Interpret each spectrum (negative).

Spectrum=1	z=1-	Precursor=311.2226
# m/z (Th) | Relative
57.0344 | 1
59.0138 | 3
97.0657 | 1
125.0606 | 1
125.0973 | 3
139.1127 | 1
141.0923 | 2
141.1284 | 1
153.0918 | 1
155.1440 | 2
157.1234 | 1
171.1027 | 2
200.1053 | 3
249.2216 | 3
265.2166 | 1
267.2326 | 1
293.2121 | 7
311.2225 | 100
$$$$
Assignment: The ion is C18H31O4-. Estimated probability 1.00. CE 27.5.
Peaks: 57.0344 = C3H5O- | 59.0138 = C2H3O2- | 97.0657 = C6H9O- | 125.0606 = C7H9O2- | 125.0973 = C8H13O- | 139.1127 = C9H15O- | 141.0923 = C8H13O2- | 141.1284 = C9H17O- | 153.0918 = C9H13O2- | 155.1440 = C10H19O- | 157.1234 = C9H17O2- | 171.1027 = C9H15O3- | 293.2121 = C18H29O3- | 311.2225 = C18H31O4- precursor

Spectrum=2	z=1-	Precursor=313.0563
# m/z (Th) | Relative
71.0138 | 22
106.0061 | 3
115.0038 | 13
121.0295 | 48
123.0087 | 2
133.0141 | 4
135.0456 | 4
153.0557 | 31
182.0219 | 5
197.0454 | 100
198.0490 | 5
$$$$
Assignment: Ion C13H13O9-, likely [M-H]- of C13H14O9; structure open. Likely class: Benzene and substituted derivatives. Estimated probability 1.00. CE 27.5.
Chance of each structure for C13H14O9 [M-H]-: COc1cc(C(=O)OC(CC(=O)O)C(=O)O)cc(OC)c1O (in silico): 22% | something else: 78%
Peaks: 71.0138 = C3H3O2- | 115.0038 = C4H3O4- | 121.0295 = C7H5O2- | 135.0456 = C8H7O2- | 153.0557 = C8H9O3- | 197.0454 = C9H9O5-

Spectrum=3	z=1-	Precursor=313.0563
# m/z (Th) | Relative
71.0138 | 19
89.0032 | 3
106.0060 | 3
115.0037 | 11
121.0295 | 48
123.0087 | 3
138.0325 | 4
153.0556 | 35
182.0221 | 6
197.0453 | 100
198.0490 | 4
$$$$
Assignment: Ion C13H13O9-, likely [M-H]- of C13H14O9; structure open. Likely class: Benzene and substituted derivatives. Estimated probability 1.00. CE 27.5.
Chance of each structure for C13H14O9 [M-H]-: COc1cc(C(=O)OC(CC(=O)O)C(=O)O)cc(OC)c1O (in silico): 22% | something else: 78%
Peaks: 71.0138 = C3H3O2- | 115.0037 = C4H3O4- | 121.0295 = C7H5O2- | 153.0556 = C8H9O3- | 197.0453 = C9H9O5-

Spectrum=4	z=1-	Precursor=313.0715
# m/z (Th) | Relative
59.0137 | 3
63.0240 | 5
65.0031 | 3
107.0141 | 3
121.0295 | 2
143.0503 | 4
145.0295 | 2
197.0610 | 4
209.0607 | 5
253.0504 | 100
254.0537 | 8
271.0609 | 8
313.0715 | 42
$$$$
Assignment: The ion is C17H13O6-. Likely class: Flavonoids. Estimated probability 1.00. CE 27.5.
Peaks: 63.0240 = C5H3- | 143.0503 = C10H7O- | 197.0610 = C13H9O2- | 209.0607 = C14H9O2- | 253.0504 = C15H9O4- | 313.0715 = C17H13O6- precursor

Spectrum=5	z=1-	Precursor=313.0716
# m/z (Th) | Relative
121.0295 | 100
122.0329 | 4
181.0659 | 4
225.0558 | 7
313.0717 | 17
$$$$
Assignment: Ion C17H13O6-, likely [M-H]- of C17H14O6; structure open. Estimated probability 0.98. CE 27.5.
Peaks: 121.0295 = C7H5O2- | 181.0659 = C13H9O- | 225.0558 = C14H9O3- | 313.0717 = C17H13O6- precursor

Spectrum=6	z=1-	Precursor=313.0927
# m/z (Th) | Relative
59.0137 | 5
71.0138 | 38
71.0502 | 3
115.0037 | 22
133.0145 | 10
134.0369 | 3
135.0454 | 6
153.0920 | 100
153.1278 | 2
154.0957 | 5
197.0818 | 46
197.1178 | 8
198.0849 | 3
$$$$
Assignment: The ion is C14H17O8-. Estimated probability 1.00. CE 27.5.
Peaks: 59.0137 = C2H3O2- | 71.0138 = C3H3O2- | 115.0037 = C4H3O4- | 133.0145 = C4H5O5- | 135.0454 = C8H7O2- | 153.0920 = C9H13O2- | 197.0818 = C10H13O4-

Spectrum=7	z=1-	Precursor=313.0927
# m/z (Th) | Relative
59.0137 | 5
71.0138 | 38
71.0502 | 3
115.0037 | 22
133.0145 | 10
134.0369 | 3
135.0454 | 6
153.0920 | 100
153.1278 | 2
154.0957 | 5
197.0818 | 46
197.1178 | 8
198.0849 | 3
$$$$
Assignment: The ion is C14H17O8-. Estimated probability 1.00. CE 27.5.
Peaks: 59.0137 = C2H3O2- | 71.0138 = C3H3O2- | 115.0037 = C4H3O4- | 133.0145 = C4H5O5- | 135.0454 = C8H7O2- | 153.0920 = C9H13O2- | 197.0818 = C10H13O4-

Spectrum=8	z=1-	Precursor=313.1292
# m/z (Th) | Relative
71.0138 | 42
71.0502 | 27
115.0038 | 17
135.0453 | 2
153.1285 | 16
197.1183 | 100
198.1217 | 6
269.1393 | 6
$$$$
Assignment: Ion C15H21O7-, likely [M-H]- of C15H22O7; structure open. Estimated probability 0.97. CE 27.5.
Peaks: 71.0138 = C3H3O2- | 71.0502 = C4H7O- | 115.0038 = C4H3O4- | 153.1285 = C10H17O- | 197.1183 = C11H17O3- | 269.1393 = C14H21O5-

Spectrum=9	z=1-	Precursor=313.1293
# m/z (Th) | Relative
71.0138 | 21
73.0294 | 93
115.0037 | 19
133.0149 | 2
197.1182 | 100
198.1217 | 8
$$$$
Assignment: Ion C15H21O7-, likely [M-H]- of C15H22O7; structure open. Estimated probability 0.96. CE 27.5.
Peaks: 71.0138 = C3H3O2- | 73.0294 = C3H5O2- | 115.0037 = C4H3O4- | 197.1182 = C11H17O3-

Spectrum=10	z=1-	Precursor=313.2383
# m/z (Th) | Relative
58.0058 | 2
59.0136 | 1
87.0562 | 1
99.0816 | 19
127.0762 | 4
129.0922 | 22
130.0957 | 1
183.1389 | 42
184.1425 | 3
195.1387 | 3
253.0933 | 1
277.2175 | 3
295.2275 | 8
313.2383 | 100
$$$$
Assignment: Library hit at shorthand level: FA 18:1;O2 | C18H34O4 | [M-H]-. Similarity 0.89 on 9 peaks. CE 27.5.
Peaks: 99.0816 = C6H11O- | 127.0762 = C7H11O2- | 129.0922 = C7H13O2- | 183.1389 = C11H19O2- | 195.1387 = C12H19O2- | 277.2175 = C18H29O2- | 313.2383 = C18H33O4- precursor

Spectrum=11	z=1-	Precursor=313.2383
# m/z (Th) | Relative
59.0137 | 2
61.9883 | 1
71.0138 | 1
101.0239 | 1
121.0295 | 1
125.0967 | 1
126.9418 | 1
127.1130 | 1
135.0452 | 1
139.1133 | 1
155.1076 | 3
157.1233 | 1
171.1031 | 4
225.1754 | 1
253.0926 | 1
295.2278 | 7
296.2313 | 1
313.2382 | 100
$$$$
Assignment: The ion is C18H33O4-. Likely class: Fatty Acyls. Estimated probability 1.00. CE 27.5.
Peaks: 59.0137 = C2H3O2- | 71.0138 = C3H3O2- | 101.0239 = C4H5O3- | 121.0295 = C7H5O2- | 125.0967 = C8H13O- | 127.1130 = C8H15O- | 135.0452 = C8H7O2- | 139.1133 = C9H15O- | 155.1076 = C9H15O2- | 157.1233 = C9H17O2- | 171.1031 = C9H15O3- | 295.2278 = C18H31O3- | 313.2382 = C18H33O4- precursor

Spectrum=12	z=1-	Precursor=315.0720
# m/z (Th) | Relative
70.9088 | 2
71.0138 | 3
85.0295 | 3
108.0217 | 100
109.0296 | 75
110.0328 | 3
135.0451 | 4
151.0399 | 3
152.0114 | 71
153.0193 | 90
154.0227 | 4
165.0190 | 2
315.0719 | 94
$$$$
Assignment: Ion C13H15O9-, likely [M-H]- of C13H16O9; structure open. Likely class: Organooxygen compounds. Estimated probability 1.00. CE 27.5.
Chance of each structure for C13H16O9 [M-H]-: gentisic acid 5-O-beta-glucoside, O=C(O)c1cc(OC2OC(CO)C(O)C(O)C2O)ccc1O: 15% | Protocatechuic acid 4-O-beta-glucoside, O=C(O)c1ccc(OC2OC(CO)C(O)C(O)C2O)c(O)c1: 4% | 2,3-dihydroxybenzoic acid 3-O-glucoside, O=C(O)c1cccc(OC2OC(CO)C(O)C(O)C2O)c1O: 3% | 2,5-dihydroxybenzoic acid 2-O-glucoside, O=C(O)c1cc(O)ccc1OC1OC(CO)C(O)C(O)C1O: 3% | something else: 75%
Peaks: 108.0217 = C6H4O2-• | 109.0296 = C6H5O2- | 152.0114 = C7H4O4-• | 153.0193 = C7H5O4- | 315.0719 = C13H15O9- precursor

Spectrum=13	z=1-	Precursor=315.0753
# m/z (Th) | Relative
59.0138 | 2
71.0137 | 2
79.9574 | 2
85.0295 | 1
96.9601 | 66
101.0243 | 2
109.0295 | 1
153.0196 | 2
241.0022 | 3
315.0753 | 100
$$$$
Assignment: Ion C10H19O9S-, likely [M-H]- of C10H20O9S; structure open. Likely class: Organooxygen compounds. Estimated probability 0.96. CE 27.5.
Chance of each structure for C10H20O9S [M-H]-: CC(C)COC1OC(CO)C(O)C(OS(=O)(=O)O)C1O: 9% | CCCCOC1OC(CO)C(O)C(OS(=O)(=O)O)C1O (in silico): 5% | CC(C)COC1OC(COS(=O)(=O)O)C(O)C(O)C1O: 3% | something else: 83%
Peaks: 96.9601 = HO4S- | 241.0022 = C6H9O8S- | 315.0753 = C10H19O9S- precursor

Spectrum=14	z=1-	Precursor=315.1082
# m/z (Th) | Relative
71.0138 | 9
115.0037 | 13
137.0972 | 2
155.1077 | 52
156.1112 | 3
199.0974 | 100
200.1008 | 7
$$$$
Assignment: Ion C14H19O8-, likely [M-H]- of C14H20O8; structure open. Estimated probability 0.99. CE 27.5.
Peaks: 71.0138 = C3H3O2- | 115.0037 = C4H3O4- | 155.1077 = C9H15O2- | 199.0974 = C10H15O4-

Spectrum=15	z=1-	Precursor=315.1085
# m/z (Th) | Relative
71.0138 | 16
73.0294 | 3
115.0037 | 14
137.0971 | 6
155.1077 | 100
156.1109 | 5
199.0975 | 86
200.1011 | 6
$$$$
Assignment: Ion C14H19O8-, likely [M-H]- of C14H20O8; structure open. Estimated probability 0.99. CE 27.5.
Peaks: 71.0138 = C3H3O2- | 115.0037 = C4H3O4- | 137.0971 = C9H13O- | 155.1077 = C9H15O2- | 199.0975 = C10H15O4-

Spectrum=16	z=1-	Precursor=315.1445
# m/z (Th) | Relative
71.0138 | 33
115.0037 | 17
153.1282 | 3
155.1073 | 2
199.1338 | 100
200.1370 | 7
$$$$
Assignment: Ion C15H23O7-, likely [M-H]- of C15H24O7; structure open. Estimated probability 0.95. CE 27.5.
Peaks: 71.0138 = C3H3O2- | 115.0037 = C4H3O4- | 199.1338 = C11H19O3-

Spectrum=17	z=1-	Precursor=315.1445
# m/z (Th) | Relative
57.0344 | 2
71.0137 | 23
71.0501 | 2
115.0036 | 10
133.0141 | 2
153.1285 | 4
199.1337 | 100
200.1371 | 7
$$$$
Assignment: Ion C15H23O7-, likely [M-H]- of C15H24O7; structure open. Estimated probability 0.95. CE 27.5.
Peaks: 71.0137 = C3H3O2- | 115.0036 = C4H3O4- | 153.1285 = C10H17O- | 199.1337 = C11H19O3-

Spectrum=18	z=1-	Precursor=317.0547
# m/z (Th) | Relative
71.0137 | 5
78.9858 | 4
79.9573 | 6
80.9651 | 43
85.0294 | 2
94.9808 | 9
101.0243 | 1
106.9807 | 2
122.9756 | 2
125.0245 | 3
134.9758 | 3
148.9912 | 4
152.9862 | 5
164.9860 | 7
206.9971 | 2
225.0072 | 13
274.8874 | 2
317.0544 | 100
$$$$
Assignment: Ion C9H17O10S-, likely [M-H]- of C9H18O10S; structure open. Estimated probability 0.95. CE 27.5.
Chance of each structure for C9H18O10S [M-H]-: O=S(=O)(O)CC1OC(OCC(O)CO)C(O)C(O)C1O: 44% | O=S(=O)(O)CC1OC(OC(CO)CO)C(O)C(O)C1O: 19% | something else: 37%
Peaks: 71.0137 = C3H3O2- | 78.9858 = CH3O2S- | 80.9651 = HO3S- | 85.0294 = C4H5O2- | 94.9808 = CH3O3S- | 106.9807 = C2H3O3S- | 122.9756 = C2H3O4S- | 125.0245 = C6H5O3- | 134.9758 = C3H3O4S- | 148.9912 = C4H5O4S- | 152.9862 = C3H5O5S- | 164.9860 = C4H5O5S- | 206.9971 = C6H7O6S- | 225.0072 = C6H9O7S- | 317.0544 = C9H17O10S- precursor

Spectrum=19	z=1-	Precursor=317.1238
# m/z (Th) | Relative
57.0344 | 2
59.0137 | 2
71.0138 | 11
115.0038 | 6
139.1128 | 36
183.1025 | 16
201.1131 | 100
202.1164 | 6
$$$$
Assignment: Ion C14H21O8-, likely [M-H]- of C14H22O8; structure open. Estimated probability 0.99. CE 27.5.
Chance of each structure for C14H22O8 [M-H]-: O=C(O)CCCCCCCCC(=O)OC(CC(=O)O)C(=O)O (in silico): 12% | something else: 88%
Peaks: 71.0138 = C3H3O2- | 115.0038 = C4H3O4- | 139.1128 = C9H15O- | 183.1025 = C10H15O3- | 201.1131 = C10H17O4-

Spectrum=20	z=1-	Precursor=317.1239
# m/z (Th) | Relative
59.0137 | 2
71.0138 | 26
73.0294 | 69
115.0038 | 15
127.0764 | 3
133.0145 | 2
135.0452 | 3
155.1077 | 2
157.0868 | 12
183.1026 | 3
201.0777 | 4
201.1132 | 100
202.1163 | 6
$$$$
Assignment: The ion is C14H21O8-. Estimated probability 0.99. CE 27.5.
Peaks: 71.0138 = C3H3O2- | 73.0294 = C3H5O2- | 115.0038 = C4H3O4- | 157.0868 = C8H13O3- | 201.1132 = C10H17O4-

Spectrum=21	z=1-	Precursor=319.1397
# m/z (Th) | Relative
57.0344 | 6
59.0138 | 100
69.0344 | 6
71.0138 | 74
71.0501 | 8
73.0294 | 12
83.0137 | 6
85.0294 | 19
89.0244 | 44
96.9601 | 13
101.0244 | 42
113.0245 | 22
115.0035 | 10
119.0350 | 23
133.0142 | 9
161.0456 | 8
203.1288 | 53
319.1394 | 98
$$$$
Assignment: Ion C14H23O8-, likely [M-H]- of C14H24O8; structure open. Estimated probability 0.96. CE 27.5.
Peaks: 57.0344 = C3H5O- | 59.0138 = C2H3O2- | 69.0344 = C4H5O- | 71.0138 = C3H3O2- | 71.0501 = C4H7O- | 73.0294 = C3H5O2- | 83.0137 = C4H3O2- | 85.0294 = C4H5O2- | 89.0244 = C3H5O3- | 101.0244 = C4H5O3- | 113.0245 = C5H5O3- | 115.0035 = C4H3O4- | 119.0350 = C4H7O4- | 133.0142 = C4H5O5- | 161.0456 = C6H9O5- | 203.1288 = C10H19O4- | 319.1394 = C14H23O8- precursor

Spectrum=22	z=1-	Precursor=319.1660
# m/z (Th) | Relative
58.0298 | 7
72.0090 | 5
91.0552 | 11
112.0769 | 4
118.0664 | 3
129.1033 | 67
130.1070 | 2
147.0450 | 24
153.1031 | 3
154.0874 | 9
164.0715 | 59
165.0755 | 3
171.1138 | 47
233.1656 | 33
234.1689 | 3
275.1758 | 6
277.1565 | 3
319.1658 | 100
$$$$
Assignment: The ion is C17H23N2O4-. Likely class: Carboxylic acids and derivatives. Estimated probability 1.00. CE 27.5.
Peaks: 58.0298 = C2H4NO- | 72.0090 = C2H2NO2- | 91.0552 = C7H7- | 112.0769 = C6H10NO- | 129.1033 = C6H13N2O- | 147.0450 = C9H7O2- | 153.1031 = C8H13N2O- | 154.0874 = C8H12NO2- | 164.0715 = C9H10NO2- | 171.1138 = C8H15N2O2- | 319.1658 = C17H23N2O4- precursor

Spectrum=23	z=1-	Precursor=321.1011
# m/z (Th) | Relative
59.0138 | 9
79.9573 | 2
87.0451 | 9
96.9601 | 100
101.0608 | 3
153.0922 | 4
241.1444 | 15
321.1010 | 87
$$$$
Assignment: Ion C13H21O7S-, likely [M-H]- of C13H22O7S; structure open. Estimated probability 0.93. CE 27.5.
Peaks: 59.0138 = C2H3O2- | 87.0451 = C4H7O2- | 96.9601 = HO4S- | 153.0922 = C9H13O2- | 241.1444 = C13H21O4- | 321.1010 = C13H21O7S- precursor

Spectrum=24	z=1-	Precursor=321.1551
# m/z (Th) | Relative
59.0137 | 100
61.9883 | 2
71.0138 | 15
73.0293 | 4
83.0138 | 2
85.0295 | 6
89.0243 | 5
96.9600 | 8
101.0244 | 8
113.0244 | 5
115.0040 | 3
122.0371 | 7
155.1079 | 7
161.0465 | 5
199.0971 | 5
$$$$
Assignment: The ion is C14H25O8-. Estimated probability 1.00. CE 27.5.
Peaks: 59.0137 = C2H3O2- | 71.0138 = C3H3O2- | 73.0293 = C3H5O2- | 85.0295 = C4H5O2- | 89.0243 = C3H5O3- | 101.0244 = C4H5O3- | 113.0244 = C5H5O3- | 155.1079 = C9H15O2- | 161.0465 = C6H9O5-

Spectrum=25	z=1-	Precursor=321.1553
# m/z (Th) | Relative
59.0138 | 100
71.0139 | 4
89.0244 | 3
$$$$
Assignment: Ion C14H25O8-, likely [M-H]- of C14H26O8; structure open. Estimated probability 0.72. CE 27.5.
Peaks: 59.0138 = C2H3O2-

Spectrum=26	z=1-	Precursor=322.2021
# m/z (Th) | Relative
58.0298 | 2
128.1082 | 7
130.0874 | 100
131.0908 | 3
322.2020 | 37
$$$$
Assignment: Ion C18H28NO4-, likely [M-H]- of C18H29NO4; structure open. Likely class: Carboxylic acids and derivatives. Estimated probability 0.98. CE 27.5.
Chance of each structure for C18H29NO4 [M-H]-: JA-L-Ile, CCC=CCC1C(=O)CCC1CC(=O)NC(C(=O)O)C(C)CC: 30% | CCC=CCC1C(=O)CCC1CC(=O)NC(CC(C)C)C(=O)O: 13% | something else: 57%
Peaks: 128.1082 = C7H14NO- | 130.0874 = C6H12NO2- | 322.2020 = C18H28NO4- precursor

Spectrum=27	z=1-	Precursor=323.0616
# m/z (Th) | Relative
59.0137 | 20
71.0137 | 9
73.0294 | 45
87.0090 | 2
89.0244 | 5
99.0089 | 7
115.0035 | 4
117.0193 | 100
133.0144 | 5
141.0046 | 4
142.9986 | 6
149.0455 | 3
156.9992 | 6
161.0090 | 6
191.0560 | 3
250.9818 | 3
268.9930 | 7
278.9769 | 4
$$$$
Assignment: Ion C11H15O11-, likely [M-H]- of C11H16O11; structure open. Estimated probability 0.96. CE 27.5.
Peaks: 59.0137 = C2H3O2- | 71.0137 = C3H3O2- | 73.0294 = C3H5O2- | 89.0244 = C3H5O3- | 99.0089 = C4H3O3- | 117.0193 = C4H5O4- | 133.0144 = C4H5O5- | 142.9986 = C5H3O5- | 156.9992 = C2H5O8- | 161.0090 = C5H5O6-

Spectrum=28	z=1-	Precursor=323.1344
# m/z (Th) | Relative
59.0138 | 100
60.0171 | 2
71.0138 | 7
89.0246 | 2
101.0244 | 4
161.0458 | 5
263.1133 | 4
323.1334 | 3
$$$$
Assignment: The ion is C13H23O9-. Estimated probability 1.00. CE 27.5.
Peaks: 59.0138 = C2H3O2- | 71.0138 = C3H3O2- | 161.0458 = C6H9O5- | 323.1334 = C13H23O9- precursor

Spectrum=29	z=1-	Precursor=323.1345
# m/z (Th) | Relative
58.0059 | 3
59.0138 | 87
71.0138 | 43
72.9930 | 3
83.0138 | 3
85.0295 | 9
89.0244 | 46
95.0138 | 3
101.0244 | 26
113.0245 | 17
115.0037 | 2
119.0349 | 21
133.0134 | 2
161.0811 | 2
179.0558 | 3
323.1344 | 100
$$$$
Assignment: The ion is C13H23O9-. Estimated probability 1.00. CE 27.5.
Peaks: 59.0138 = C2H3O2- | 71.0138 = C3H3O2- | 85.0295 = C4H5O2- | 89.0244 = C3H5O3- | 101.0244 = C4H5O3- | 113.0245 = C5H5O3- | 119.0349 = C4H7O4- | 323.1344 = C13H23O9- precursor

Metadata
Study organism: Solanum nigrum
Mass spectrometer: Q Exactive
Dataset: Reference metabolome of Solanum nigrum, several tissues, redundant spectra removed
